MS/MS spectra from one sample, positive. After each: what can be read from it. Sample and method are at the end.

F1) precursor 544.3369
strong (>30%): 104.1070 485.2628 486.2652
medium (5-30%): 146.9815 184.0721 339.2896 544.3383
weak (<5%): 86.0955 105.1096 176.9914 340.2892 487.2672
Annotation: C26H52NNaO7P+; most likely C26H52NO7P as [M+Na]+. No structure assigned. Likely class: Glycerophospholipids. (p = 0.98). Retention time: 3.9 min.
Peaks:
86.0955 C5H12N+
104.1070 C5H14NO+
146.9815 C2H5NaO4P+
176.9914 C3H7NaO5P+
339.2896 C21H39O3+
485.2628 C23H43NaO7P+ (loss of C3H9N)
544.3383 C26H52NNaO7P+ (precursor)

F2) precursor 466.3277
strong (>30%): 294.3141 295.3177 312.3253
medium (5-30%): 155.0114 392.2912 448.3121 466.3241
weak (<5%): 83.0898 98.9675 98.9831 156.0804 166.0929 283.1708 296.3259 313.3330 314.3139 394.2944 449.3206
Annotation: C23H49NO6P+; most likely C23H48NO6P as [M+H]+. No structure assigned. Likely class: Glycerophospholipids. (p = 0.94). Retention time: 4.5 min.
Structure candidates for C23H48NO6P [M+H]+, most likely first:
CCCCCCCCC=CCCCCCCCCNCCOP(=O)(O)OCC(O)CO (in silico) (0.09)
not listed (0.91)
Peaks:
98.9831 H4O4P+
294.3141 C20H40N+
312.3253 C20H42NO+
392.2912 C20H43NO4P+ (loss of C3H6O2)
466.3241 C23H49NO6P+ (precursor)

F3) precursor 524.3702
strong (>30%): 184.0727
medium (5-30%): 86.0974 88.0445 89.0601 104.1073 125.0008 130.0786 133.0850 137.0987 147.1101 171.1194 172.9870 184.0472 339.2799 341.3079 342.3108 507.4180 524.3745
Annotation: Lipid: LPC 18:0 (C26H54NO7P, [M+H]+). Retention time: 4.9 min.
Peaks:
104.1073 C5H14NO+
184.0727 C5H15NO4P+
341.3079 C24H39N+•
524.3745 C26H55NO7P+ (precursor)

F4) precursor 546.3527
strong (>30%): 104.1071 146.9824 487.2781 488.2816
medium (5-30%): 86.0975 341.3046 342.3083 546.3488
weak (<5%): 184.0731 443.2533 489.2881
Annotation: LPC 18:0, C26H54NO7P, [M+Na]+ (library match). (lysophosphatidylcholine). Retention time: 4.3 min.
Peaks:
104.1071 C5H14NO+
146.9824 C2H5NaO4P+
341.3046 C21H41O3+
487.2781 C23H45NaO7P+ (loss of C3H9N)
546.3488 C26H54NNaO7P+ (precursor)

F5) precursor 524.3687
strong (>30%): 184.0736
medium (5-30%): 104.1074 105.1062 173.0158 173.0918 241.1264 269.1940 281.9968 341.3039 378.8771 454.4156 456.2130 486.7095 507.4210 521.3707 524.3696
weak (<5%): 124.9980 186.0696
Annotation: LPC 18:0, C26H54NO7P, [M+H]+; lysophosphatidylcholine by its class-specific fragments. Retention time: 4.9 min.
Peaks:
104.1074 C5H14NO+
184.0736 C5H15NO4P+
341.3039 C21H41O3+
524.3696 C26H55NO7P+ (precursor)

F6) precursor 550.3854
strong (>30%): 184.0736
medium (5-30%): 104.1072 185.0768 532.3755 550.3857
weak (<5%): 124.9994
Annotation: LPC 20:1, C28H56NO7P, [M+H]+; lysophosphatidylcholine by its class-specific fragments. The chain is known only by its carbons and double bonds. Retention time: 4.5 min.
Peaks:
104.1072 C5H14NO+
124.9994 C2H6O4P+
184.0736 C5H15NO4P+
532.3755 C28H55NO6P+ (loss of H2O)
550.3857 C28H57NO7P+ (precursor)

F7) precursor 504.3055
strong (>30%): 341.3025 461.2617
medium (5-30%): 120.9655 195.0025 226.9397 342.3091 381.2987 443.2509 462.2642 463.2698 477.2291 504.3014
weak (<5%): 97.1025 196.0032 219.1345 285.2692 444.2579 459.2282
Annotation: Level 3: C23H48NO7P | [M+Na]+ | LPE 18:0 or isomer. (lysophosphatidylethanolamine). Retention time: 4.2 min.
Peaks:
195.0025 C3H9NaO6P+
341.3025 C21H41O3+
443.2509 C21H41NaO6P+ (loss of C2H7NO)
461.2617 C21H43NaO7P+ (loss of C2H5N)
504.3014 C23H48NNaO7P+ (precursor)

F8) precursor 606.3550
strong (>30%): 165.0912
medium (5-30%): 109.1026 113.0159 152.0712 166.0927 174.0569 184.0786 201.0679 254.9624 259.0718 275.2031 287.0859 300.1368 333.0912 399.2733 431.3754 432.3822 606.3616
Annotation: No annotation. Retention time: 5.2 min.

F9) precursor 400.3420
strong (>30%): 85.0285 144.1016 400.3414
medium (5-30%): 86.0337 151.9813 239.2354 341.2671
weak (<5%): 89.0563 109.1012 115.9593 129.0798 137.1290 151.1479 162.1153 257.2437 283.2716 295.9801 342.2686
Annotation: acylcarnitine; CAR 16:0; C23H45NO4; [M+H]+. Retention time: 4.6 min.
Peaks:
85.0285 C4H5O2+
109.1012 C8H13+
144.1016 C7H14NO2+
151.1479 C11H19+
239.2354 C16H31O+
341.2671 C20H37O4+ (loss of C3H9N)
400.3414 C23H46NO4+ (precursor)

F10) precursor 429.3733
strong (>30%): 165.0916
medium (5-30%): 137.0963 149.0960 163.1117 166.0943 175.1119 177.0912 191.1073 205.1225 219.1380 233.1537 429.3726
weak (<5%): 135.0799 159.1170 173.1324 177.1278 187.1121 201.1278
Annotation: The ion is C29H49O2+. Likely class: Prenol lipids. (p = 0.98). Retention time: 7.8 min.
Structure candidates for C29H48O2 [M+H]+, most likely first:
Cc1c(C)c2c(c(C)c1O)CCC(C)(C=CCC(C)CCCC(C)CCCC(C)C)O2 (0.26)
not listed (0.74)
Peaks:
135.0799 C9H11O+
137.0963 C9H13O+
149.0960 C10H13O+
163.1117 C11H15O+
165.0916 C10H13O2+
175.1119 C12H15O+
177.0912 C11H13O2+
177.1278 C12H17O+
187.1121 C13H15O+
191.1073 C12H15O2+
201.1278 C14H17O+
205.1225 C13H17O2+
219.1380 C14H19O2+
233.1537 C15H21O2+
429.3726 C29H49O2+ (precursor)

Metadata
Sample origin: Mus musculus
Acquired on: impact
Material: feces
Genotype: ApoE knockout
Title: ApoE-Knockout Mice Hypoxia Antibiotics
Accession: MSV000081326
